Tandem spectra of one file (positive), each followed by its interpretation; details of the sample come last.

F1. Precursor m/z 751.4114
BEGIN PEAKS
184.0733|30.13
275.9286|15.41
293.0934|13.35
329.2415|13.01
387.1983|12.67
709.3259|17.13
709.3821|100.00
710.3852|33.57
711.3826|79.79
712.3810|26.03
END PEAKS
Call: Unknown. tR 7.4 min.

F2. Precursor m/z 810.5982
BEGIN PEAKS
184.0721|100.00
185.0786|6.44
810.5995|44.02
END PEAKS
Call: C46H85NO8P+; most likely C46H84NO8P as [M+H]+. No structure assigned. Likely class: Glycerophospholipids. Estimated probability 0.95. tR 7.4 min.
Assigned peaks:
184.0721 C5H15NO4P+
810.5995 precursor

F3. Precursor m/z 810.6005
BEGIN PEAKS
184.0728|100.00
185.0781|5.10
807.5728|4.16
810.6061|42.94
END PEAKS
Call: Level 3: PC 38:4 | C46H84NO8P | [M+H]+. tR 7.4 min.
Assigned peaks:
184.0728 C5H15NO4P+
810.6061 precursor

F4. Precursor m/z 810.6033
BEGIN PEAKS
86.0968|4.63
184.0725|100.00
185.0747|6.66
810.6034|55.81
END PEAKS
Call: Fragments are those of a phosphatidylcholine. Mass fits PC 38:4, C46H84NO8P, as [M+H]+. tR 7.4 min.
Assigned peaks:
86.0968 C5H12N+
184.0725 C5H15NO4P+
810.6034 precursor

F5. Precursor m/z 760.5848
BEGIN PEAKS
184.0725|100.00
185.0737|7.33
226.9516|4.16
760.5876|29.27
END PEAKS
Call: phosphatidylcholine; PC 34:1; C42H82NO8P; [M+H]+. tR 7.5 min.
Assigned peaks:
184.0725 C5H15NO4P+
760.5876 precursor

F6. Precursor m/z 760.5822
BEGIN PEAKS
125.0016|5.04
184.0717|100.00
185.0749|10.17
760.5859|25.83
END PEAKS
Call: PC 34:1, C42H82NO8P, [M+H]+; phosphatidylcholine by its class-specific fragments. tR 7.5 min.
Assigned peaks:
125.0016 C2H6O4P+
184.0717 C5H15NO4P+
760.5859 precursor

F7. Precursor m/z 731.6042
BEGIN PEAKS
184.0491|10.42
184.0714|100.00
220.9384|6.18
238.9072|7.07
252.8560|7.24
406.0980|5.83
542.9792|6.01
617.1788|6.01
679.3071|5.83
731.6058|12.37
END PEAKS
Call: SM 36:1;O2, C41H83N2O6P, [M+H]+; sphingomyelin by its class-specific fragments. tR 7.5 min.
Assigned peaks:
184.0714 C5H15NO4P+
731.6058 precursor

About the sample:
Organism or sample type: Homo sapiens
Mass spectrometer: maXis
Preparation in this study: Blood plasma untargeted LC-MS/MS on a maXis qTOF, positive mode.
This injection: clinical group: before antibiotics; time: 060 min after dosing; treatment: probe drugs (omeprazole, dextromethorphan, caffeine, midazolam); material: blood plasma; method: LC-MS/MS positive mode maXis
Dataset: INN - Drug Metabolism Blood
MassIVE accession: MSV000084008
